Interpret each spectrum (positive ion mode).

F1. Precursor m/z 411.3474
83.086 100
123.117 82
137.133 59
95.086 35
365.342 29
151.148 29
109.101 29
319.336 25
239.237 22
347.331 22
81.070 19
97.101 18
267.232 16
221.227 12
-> C25H47O4+; most likely C25H46O4 as [M+H]+. No structure assigned. It comes off at 11.3 min.
Fragment ions: 365.342 C24H45O2+ (loss of CH2O2); 347.331 C24H43O+ (loss of CH2O2 + H2O); 319.336 C23H43+ (loss of C2H4O4); 267.232 C17H31O2+; 239.237 C16H31O+; 221.227 C16H29+; 151.148 C11H19+; 137.133 C10H17+; 123.117 C9H15+; 109.101 C8H13+; 97.101 C7H13+; 95.086 C7H11+; 83.086 C6H11+; 81.070 C6H9+

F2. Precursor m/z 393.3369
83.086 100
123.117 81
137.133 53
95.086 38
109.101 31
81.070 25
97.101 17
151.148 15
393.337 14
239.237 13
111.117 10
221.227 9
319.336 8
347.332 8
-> Ion formula C25H45O3+; adduct and structure open. It comes off at 11.3 min.
Fragment ions: 393.337 precursor; 347.332 C24H43O+ (loss of CH2O2); 319.336 C23H43+ (loss of C2H2O3); 239.237 C16H31O+; 221.227 C16H29+; 151.148 C11H19+; 137.133 C10H17+; 123.117 C9H15+; 111.117 C8H15+; 109.101 C8H13+; 97.101 C7H13+; 95.086 C7H11+; 83.086 C6H11+; 81.070 C6H9+

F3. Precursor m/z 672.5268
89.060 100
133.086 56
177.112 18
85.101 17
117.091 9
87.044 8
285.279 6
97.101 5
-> C34H74NO11+; most likely C34H70O11 as [M+NH4]+. No structure assigned. It comes off at 11.3 min.
Ranked candidates for C34H70O11 [M+NH4]+: CCCCCCCCCCCCCCOCCOCCOCCOCCOCCOCCOCCOCCOCCOCCO (0.50); something else (0.50)
Fragment ions: 285.279 C18H37O2+; 177.112 C8H17O4+; 133.086 C6H13O3+; 117.091 C6H13O2+; 97.101 C7H13+; 89.060 C4H9O2+; 87.044 C4H7O2+; 85.101 C6H13+

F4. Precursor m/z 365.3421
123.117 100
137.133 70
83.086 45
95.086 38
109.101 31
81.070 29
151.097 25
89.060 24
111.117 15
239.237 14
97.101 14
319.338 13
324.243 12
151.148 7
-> Ion formula C24H45O2+; adduct and structure open. It comes off at 11.3 min.
Fragment ions: 239.237 C16H31O+; 151.148 C11H19+; 137.133 C10H17+; 123.117 C9H15+; 111.117 C8H15+; 109.101 C8H13+; 97.101 C7H13+; 95.086 C7H11+; 83.086 C6H11+; 81.070 C6H9+

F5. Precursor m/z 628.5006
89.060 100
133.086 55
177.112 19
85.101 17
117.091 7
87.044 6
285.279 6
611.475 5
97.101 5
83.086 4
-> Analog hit: Polidocanol | CCCCCCCCCCCCOCCOCCOCCOCCOCCOCCOCCOCCOCCO | [M+NH4]+ | delta +28.0313 | +C2H4. Formula C32H66O10, [M+NH4]+. Reads as C2H4 more (chain two carbons longer, or two methyls). It comes off at 11.3 min.
Fragment ions: 611.475 C32H67O10+ (loss of NH3); 285.279 C18H37O2+; 177.112 C8H17O4+; 133.086 C6H13O3+; 117.091 C6H13O2+; 97.101 C7H13+; 89.060 C4H9O2+; 87.044 C4H7O2+; 85.101 C6H13+; 83.086 C6H11+

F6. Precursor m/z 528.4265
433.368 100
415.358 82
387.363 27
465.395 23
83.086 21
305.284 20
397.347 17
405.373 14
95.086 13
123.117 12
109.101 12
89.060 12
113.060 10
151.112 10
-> Ion formula C30H58NO6+; adduct and structure open. It comes off at 11.3 min.
Fragment ions: 465.395 C29H53O4+ (loss of CH5NO2); 433.368 C28H49O3+ (loss of C2H9NO3); 415.358 C28H47O2+; 405.373 C27H49O2+; 397.347 C28H45O+; 387.363 C27H47O+; 305.284 C21H37O+; 151.112 C10H15O+; 123.117 C9H15+; 113.060 C6H9O2+; 109.101 C8H13+; 95.086 C7H11+; 83.086 C6H11+

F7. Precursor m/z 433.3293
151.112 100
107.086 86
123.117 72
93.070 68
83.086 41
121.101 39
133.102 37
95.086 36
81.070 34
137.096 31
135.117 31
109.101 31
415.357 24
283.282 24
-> C25H46NaO4+; most likely C25H46O4 as [M+Na]+. No structure assigned. Another ion of the same compound would help confirm this. It comes off at 11.4 min.
Fragment ions: 151.112 C10H15O+; 137.096 C9H13O+; 135.117 C10H15+; 133.102 C10H13+; 123.117 C9H15+; 121.101 C9H13+; 109.101 C8H13+; 107.086 C8H11+; 95.086 C7H11+; 93.070 C7H9+; 83.086 C6H11+; 81.070 C6H9+

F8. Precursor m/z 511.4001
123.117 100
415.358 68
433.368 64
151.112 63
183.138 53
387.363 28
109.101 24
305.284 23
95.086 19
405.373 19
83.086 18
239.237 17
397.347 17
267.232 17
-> C30H55O6+; most likely C30H54O6 as [M+H]+. No structure assigned. It comes off at 11.4 min.
Fragment ions: 433.368 C28H49O3+ (loss of C2H6O3); 415.358 C28H47O2+ (loss of C2H8O4); 405.373 C27H49O2+; 397.347 C28H45O+; 387.363 C27H47O+; 305.284 C21H37O+; 267.232 C17H31O2+; 239.237 C16H31O+; 183.138 C11H19O2+; 151.112 C10H15O+; 123.117 C9H15+; 109.101 C8H13+; 95.086 C7H11+; 83.086 C6H11+

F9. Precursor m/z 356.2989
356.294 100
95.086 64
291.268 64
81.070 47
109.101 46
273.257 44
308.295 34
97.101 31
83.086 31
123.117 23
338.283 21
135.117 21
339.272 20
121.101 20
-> Best formula C21H41NOS as [M+H]+; not identified further. It comes off at 11.4 min.
Fragment ions: 339.272 C21H39OS+ (loss of NH3); 308.295 C20H38NO+ (loss of CH4S); 291.268 C20H35O+ (loss of CH7NS); 273.257 C20H33+ (loss of CH9NOS); 135.117 C10H15+; 123.117 C9H15+; 121.101 C9H13+; 109.101 C8H13+; 97.101 C7H13+; 95.086 C7H11+; 83.086 C6H11+; 81.070 C6H9+

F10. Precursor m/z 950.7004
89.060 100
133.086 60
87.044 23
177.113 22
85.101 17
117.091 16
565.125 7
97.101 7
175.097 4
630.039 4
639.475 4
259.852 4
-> C47H100NO17+; most likely C47H96O17 as [M+NH4]+. No structure assigned. Class: Organooxygen compounds. It comes off at 11.4 min.
Ranked candidates for C47H96O17 [M+NH4]+: CCCCCCCCCCCCCCCOCCOCCOCCOCCOCCOCCOCCOCCOCCOCCOCCOCCOCCOCCOCCOCCO (0.29); something else (0.71)
Fragment ions: 177.113 C8H17O4+; 175.097 C8H15O4+; 133.086 C6H13O3+; 117.091 C6H13O2+; 97.101 C7H13+; 89.060 C4H9O2+; 87.044 C4H7O2+; 85.101 C6H13+

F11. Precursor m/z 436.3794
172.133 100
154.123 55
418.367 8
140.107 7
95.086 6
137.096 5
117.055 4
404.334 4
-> C27H50NO3+; most likely C27H49NO3 as [M+H]+. No structure assigned. It comes off at 11.4 min.
Fragment ions: 418.367 C27H48NO2+ (loss of H2O); 172.133 C9H18NO2+; 154.123 C9H16NO+; 140.107 C8H14NO+; 137.096 C9H13O+; 117.055 C5H9O3+; 95.086 C7H11+

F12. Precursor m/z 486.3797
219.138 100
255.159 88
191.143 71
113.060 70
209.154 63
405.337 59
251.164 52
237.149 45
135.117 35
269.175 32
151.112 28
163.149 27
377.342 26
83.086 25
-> Ion formula C27H52NO6+; adduct and structure open. It comes off at 11.5 min.
Fragment ions: 405.337 C26H45O3+ (loss of CH7NO3); 377.342 C25H45O2+; 269.175 C15H25O4+; 255.159 C14H23O4+; 251.164 C15H23O3+; 237.149 C14H21O3+; 219.138 C14H19O2+; 209.154 C13H21O2+; 191.143 C13H19O+; 163.149 C12H19+; 151.112 C10H15O+; 135.117 C10H15+; 113.060 C6H9O2+; 83.086 C6H11+

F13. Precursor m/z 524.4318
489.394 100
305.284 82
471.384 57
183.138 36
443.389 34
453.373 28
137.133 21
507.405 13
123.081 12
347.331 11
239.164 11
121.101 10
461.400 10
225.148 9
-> C31H58NO5+; most likely C31H54O5 as [M+NH4]+. No structure assigned. It comes off at 11.5 min.
Fragment ions: 507.405 C31H55O5+ (loss of NH3); 489.394 C31H53O4+ (loss of H2O + NH3); 471.384 C31H51O3+ (loss of 2 H2O + NH3); 461.400 C30H53O3+ (loss of CH5NO2); 453.373 C31H49O2+ (loss of H9NO3); 443.389 C30H51O2+ (loss of CH7NO3); 347.331 C24H43O+; 305.284 C21H37O+; 239.164 C14H23O3+; 225.148 C13H21O3+; 183.138 C11H19O2+; 137.133 C10H17+; 123.081 C8H11O+; 121.101 C9H13+

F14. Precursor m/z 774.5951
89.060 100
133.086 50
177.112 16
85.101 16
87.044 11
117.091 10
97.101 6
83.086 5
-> C39H84NO13+; most likely C39H80O13 as [M+NH4]+. No structure assigned. Class: Organooxygen compounds. It comes off at 11.5 min.
Ranked candidates for C39H80O13 [M+NH4]+: CCCCCCCCCCCCCCCOCCOCCOCCOCCOCCOCCOCCOCCOCCOCCOCCOCCO (0.49); something else (0.51)
Fragment ions: 177.112 C8H17O4+; 133.086 C6H13O3+; 117.091 C6H13O2+; 97.101 C7H13+; 89.060 C4H9O2+; 87.044 C4H7O2+; 85.101 C6H13+; 83.086 C6H11+

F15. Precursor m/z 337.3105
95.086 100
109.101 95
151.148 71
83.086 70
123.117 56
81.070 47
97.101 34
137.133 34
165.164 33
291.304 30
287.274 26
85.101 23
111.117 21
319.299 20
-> Ion formula C22H41O2+; adduct and structure open. It comes off at 11.5 min.
Fragment ions: 319.299 C22H39O+ (loss of H2O); 291.304 C21H39+ (loss of CH2O2); 287.274 C21H35+ (loss of CH6O2); 165.164 C12H21+; 151.148 C11H19+; 137.133 C10H17+; 123.117 C9H15+; 111.117 C8H15+; 109.101 C8H13+; 97.101 C7H13+; 95.086 C7H11+; 85.101 C6H13+; 83.086 C6H11+; 81.070 C6H9+

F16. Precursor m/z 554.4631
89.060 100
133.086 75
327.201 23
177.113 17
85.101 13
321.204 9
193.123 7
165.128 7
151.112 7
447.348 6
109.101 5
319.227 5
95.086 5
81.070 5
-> C29H64NO8+; most likely C29H60O8 as [M+NH4]+. No structure assigned. It comes off at 11.5 min.
Ranked candidates for C29H60O8 [M+NH4]+: CCCCCCCCCCCCCCCOCCOCCOCCOCCOCCOCCOCCO (0.41); CC(C)CCCC(C)CCCC(C)CCOCCOCCOCCOCCOCCOCCOCCO (0.04); something else (0.55)
Fragment ions: 327.201 C14H31O8+; 193.123 C12H17O2+; 165.128 C11H17O+; 151.112 C10H15O+; 109.101 C8H13+; 95.086 C7H11+; 85.101 C6H13+; 81.070 C6H9+

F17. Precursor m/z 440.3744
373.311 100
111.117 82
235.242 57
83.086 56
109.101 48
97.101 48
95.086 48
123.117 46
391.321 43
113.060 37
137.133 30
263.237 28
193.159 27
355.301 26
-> Ion formula C26H50NO4+; adduct and structure open. It comes off at 11.5 min.
Fragment ions: 391.321 C25H43O3+ (loss of CH7NO); 373.311 C25H41O2+ (loss of CH9NO2); 355.301 C25H39O+ (loss of CH11NO3); 263.237 C18H31O+; 235.242 C17H31+; 193.159 C13H21O+; 137.133 C10H17+; 123.117 C9H15+; 113.060 C6H9O2+; 111.117 C8H15+; 109.101 C8H13+; 97.101 C7H13+; 95.086 C7H11+; 83.086 C6H11+

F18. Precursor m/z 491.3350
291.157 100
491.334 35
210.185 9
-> C27H48NaO6+; most likely C27H48O6 as [M+Na]+. No structure assigned. Another ion of the same compound would help confirm this. It comes off at 11.6 min.
Fragment ions: 491.334 precursor; 291.157 C15H24NaO4+

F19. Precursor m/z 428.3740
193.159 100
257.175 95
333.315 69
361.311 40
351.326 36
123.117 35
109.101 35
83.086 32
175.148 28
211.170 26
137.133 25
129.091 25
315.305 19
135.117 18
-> Ion formula C25H50NO4+; adduct and structure open. It comes off at 11.6 min.
Fragment ions: 361.311 C24H41O2+ (loss of CH9NO2); 351.326 C23H43O2+ (loss of C2H7NO2); 333.315 C23H41O+ (loss of C2H9NO3); 315.305 C23H39+; 257.175 C14H25O4+; 211.170 C13H23O2+; 193.159 C13H21O+; 175.148 C13H19+; 137.133 C10H17+; 135.117 C10H15+; 129.091 C7H13O2+; 123.117 C9H15+; 109.101 C8H13+; 83.086 C6H11+

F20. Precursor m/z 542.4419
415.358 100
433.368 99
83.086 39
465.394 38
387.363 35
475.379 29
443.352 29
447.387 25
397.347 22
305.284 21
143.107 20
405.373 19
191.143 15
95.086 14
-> C31H60NO6+; most likely C31H56O6 as [M+NH4]+. No structure assigned. Class: Fatty Acyls. It comes off at 11.7 min.
Fragment ions: 475.379 C30H51O4+ (loss of CH9NO2); 465.394 C29H53O4+ (loss of C2H7NO2); 443.352 C29H47O3+ (loss of C2H13NO3); 433.368 C28H49O3+; 415.358 C28H47O2+; 405.373 C27H49O2+; 397.347 C28H45O+; 305.284 C21H37O+; 191.143 C13H19O+; 143.107 C8H15O2+; 95.086 C7H11+; 83.086 C6H11+

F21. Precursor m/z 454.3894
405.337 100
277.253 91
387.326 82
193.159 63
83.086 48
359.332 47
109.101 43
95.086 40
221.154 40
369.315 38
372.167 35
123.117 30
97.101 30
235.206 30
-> Ion formula C27H52NO4+; adduct and structure open. It comes off at 11.7 min.
Fragment ions: 405.337 C26H45O3+ (loss of CH7NO); 387.326 C26H43O2+ (loss of CH9NO2); 369.315 C26H41O+ (loss of CH11NO3); 359.332 C25H43O+ (loss of C2H9NO3); 277.253 C19H33O+; 235.206 C16H27O+; 221.154 C14H21O2+; 193.159 C13H21O+; 123.117 C9H15+; 109.101 C8H13+; 97.101 C7H13+; 95.086 C7H11+; 83.086 C6H11+

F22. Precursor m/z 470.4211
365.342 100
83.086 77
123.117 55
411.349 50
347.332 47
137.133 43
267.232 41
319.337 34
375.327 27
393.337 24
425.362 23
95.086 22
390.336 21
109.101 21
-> Ion formula C28H56NO4+; adduct and structure open. Class: Fatty Acyls. It comes off at 11.8 min.
Fragment ions: 425.362 C26H49O4+ (loss of C2H7N); 393.337 C25H45O3+ (loss of C3H11NO); 390.336 C25H44NO2+ (loss of C3H12O2); 375.327 C25H43O2+ (loss of C3H13NO2); 365.342 C24H45O2+; 319.337 C23H43+; 267.232 C17H31O2+; 137.133 C10H17+; 123.117 C9H15+; 109.101 C8H13+; 95.086 C7H11+; 83.086 C6H11+

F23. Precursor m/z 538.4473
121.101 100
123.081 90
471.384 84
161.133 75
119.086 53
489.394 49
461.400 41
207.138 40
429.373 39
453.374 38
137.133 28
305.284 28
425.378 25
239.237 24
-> C32H60NO5+; most likely C32H56O5 as [M+NH4]+. No structure assigned. It comes off at 11.8 min.
Fragment ions: 489.394 C31H53O4+ (loss of CH7NO); 471.384 C31H51O3+ (loss of CH9NO2); 461.400 C30H53O3+ (loss of C2H7NO2); 453.374 C31H49O2+ (loss of CH11NO3); 429.373 C29H49O2+; 425.378 C30H49O+; 305.284 C21H37O+; 239.237 C16H31O+; 207.138 C13H19O2+; 161.133 C12H17+; 137.133 C10H17+; 123.081 C8H11O+; 121.101 C9H13+; 119.086 C9H11+

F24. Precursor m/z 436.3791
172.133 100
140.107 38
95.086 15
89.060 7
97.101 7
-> C27H50NO3+; most likely C27H49NO3 as [M+H]+. No structure assigned. It comes off at 11.8 min.
Fragment ions: 172.133 C9H18NO2+; 140.107 C8H14NO+; 97.101 C7H13+; 95.086 C7H11+

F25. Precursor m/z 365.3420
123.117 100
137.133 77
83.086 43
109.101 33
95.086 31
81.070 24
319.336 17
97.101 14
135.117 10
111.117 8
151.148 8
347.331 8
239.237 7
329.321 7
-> Ion formula C24H45O2+; adduct and structure open. It comes off at 11.9 min.
Fragment ions: 347.331 C24H43O+ (loss of H2O); 329.321 C24H41+ (loss of 2 H2O); 319.336 C23H43+ (loss of CH2O2); 239.237 C16H31O+; 151.148 C11H19+; 137.133 C10H17+; 135.117 C10H15+; 123.117 C9H15+; 111.117 C8H15+; 109.101 C8H13+; 97.101 C7H13+; 95.086 C7H11+; 83.086 C6H11+; 81.070 C6H9+

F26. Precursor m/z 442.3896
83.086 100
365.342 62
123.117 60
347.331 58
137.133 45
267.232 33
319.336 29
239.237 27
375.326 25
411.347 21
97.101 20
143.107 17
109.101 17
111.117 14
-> Ion formula C26H52NO4+; adduct and structure open. It comes off at 11.9 min.
Fragment ions: 411.347 C25H47O4+ (loss of CH5N); 375.326 C25H43O2+ (loss of CH9NO2); 365.342 C24H45O2+ (loss of C2H7NO2); 347.331 C24H43O+ (loss of C2H9NO3); 319.336 C23H43+; 267.232 C17H31O2+; 239.237 C16H31O+; 143.107 C8H15O2+; 137.133 C10H17+; 123.117 C9H15+; 111.117 C8H15+; 109.101 C8H13+; 97.101 C7H13+; 83.086 C6H11+

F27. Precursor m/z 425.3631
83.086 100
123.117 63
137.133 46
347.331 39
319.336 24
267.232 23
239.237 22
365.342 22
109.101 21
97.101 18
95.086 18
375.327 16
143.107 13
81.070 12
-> Ion formula C26H49O4+; adduct and structure open. It comes off at 11.9 min.
Fragment ions: 375.327 C25H43O2+ (loss of CH6O2); 365.342 C24H45O2+ (loss of C2H4O2); 347.331 C24H43O+ (loss of C2H6O3); 319.336 C23H43+; 267.232 C17H31O2+; 239.237 C16H31O+; 143.107 C8H15O2+; 137.133 C10H17+; 123.117 C9H15+; 109.101 C8H13+; 97.101 C7H13+; 95.086 C7H11+; 83.086 C6H11+; 81.070 C6H9+

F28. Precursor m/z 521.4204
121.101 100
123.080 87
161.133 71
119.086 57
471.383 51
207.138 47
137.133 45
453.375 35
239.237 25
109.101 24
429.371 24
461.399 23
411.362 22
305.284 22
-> Ion formula C32H57O5+; adduct and structure open. It comes off at 11.9 min.
Fragment ions: 471.383 C31H51O3+ (loss of CH6O2); 461.399 C30H53O3+ (loss of C2H4O2); 453.375 C31H49O2+ (loss of CH8O3); 411.362 C29H47O+; 305.284 C21H37O+; 239.237 C16H31O+; 207.138 C13H19O2+; 161.133 C12H17+; 137.133 C10H17+; 123.080 C8H11O+; 121.101 C9H13+; 119.086 C9H11+; 109.101 C8H13+

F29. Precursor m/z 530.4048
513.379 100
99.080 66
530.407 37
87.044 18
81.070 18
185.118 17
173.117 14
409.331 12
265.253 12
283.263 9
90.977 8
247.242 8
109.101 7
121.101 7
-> C29H56NO7+; most likely C29H52O7 as [M+NH4]+. No structure assigned. It comes off at 12.0 min.
Fragment ions: 530.407 precursor; 513.379 C29H53O7+ (loss of NH3); 409.331 C25H45O4+; 283.263 C18H35O2+; 265.253 C18H33O+; 247.242 C18H31+; 185.118 C10H17O3+; 173.117 C9H17O3+; 121.101 C9H13+; 109.101 C8H13+; 99.080 C6H11O+; 87.044 C4H7O2+; 81.070 C6H9+

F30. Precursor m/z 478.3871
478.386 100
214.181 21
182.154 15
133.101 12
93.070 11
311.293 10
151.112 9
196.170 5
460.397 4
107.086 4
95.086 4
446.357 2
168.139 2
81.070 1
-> Ion formula C27H53NNaO4+; adduct and structure open. Another ion of the same compound would help confirm this. It comes off at 12.0 min.
Fragment ions: 478.386 precursor; 214.181 C12H24NO2+; 196.170 C12H22NO+; 182.154 C11H20NO+; 168.139 C10H18NO+; 151.112 C10H15O+; 133.101 C10H13+; 107.086 C8H11+; 95.086 C7H11+; 93.070 C7H9+; 81.070 C6H9+

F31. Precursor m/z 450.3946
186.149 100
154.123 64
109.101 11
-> C28H52NO3+; most likely C28H51NO3 as [M+H]+. No structure assigned. Class: Fatty Acyls. It comes off at 12.0 min.
Ranked candidates for C28H51NO3 [M+H]+: CCCCCCCCC=CCCCCCCCC(=O)NCC1(CC(=O)OC)CCCCC1 (in silico) (0.15); something else (0.85)
Fragment ions: 186.149 C10H20NO2+; 154.123 C9H16NO+; 109.101 C8H13+

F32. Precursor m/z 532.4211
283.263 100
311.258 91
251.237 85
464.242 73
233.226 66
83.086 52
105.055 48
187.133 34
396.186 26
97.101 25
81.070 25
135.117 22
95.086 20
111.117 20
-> C29H58NO7+; most likely C29H54O7 as [M+NH4]+. No structure assigned. It comes off at 12.1 min.
Fragment ions: 311.258 C19H35O3+; 283.263 C18H35O2+; 251.237 C17H31O+; 233.226 C17H29+; 187.133 C10H19O3+; 135.117 C10H15+; 111.117 C8H15+; 105.055 C4H9O3+; 97.101 C7H13+; 95.086 C7H11+; 83.086 C6H11+; 81.070 C6H9+

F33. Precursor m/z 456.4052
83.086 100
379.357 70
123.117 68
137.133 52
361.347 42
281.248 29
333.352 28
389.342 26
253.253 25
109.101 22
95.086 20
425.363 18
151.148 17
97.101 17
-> Ion formula C27H54NO4+; adduct and structure open. It comes off at 12.1 min.
Fragment ions: 425.363 C26H49O4+ (loss of CH5N); 389.342 C26H45O2+ (loss of CH9NO2); 379.357 C25H47O2+ (loss of C2H7NO2); 361.347 C25H45O+ (loss of C2H9NO3); 333.352 C24H45+; 281.248 C18H33O2+; 253.253 C17H33O+; 151.148 C11H19+; 137.133 C10H17+; 123.117 C9H15+; 109.101 C8H13+; 97.101 C7H13+; 95.086 C7H11+; 83.086 C6H11+

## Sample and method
Source given for the study: environmental samples
Acquired on: Q Exactive
Material: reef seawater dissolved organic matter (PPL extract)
Extract: solid-phase extraction (PPL)
Setting: coral reef, Moorea
Study: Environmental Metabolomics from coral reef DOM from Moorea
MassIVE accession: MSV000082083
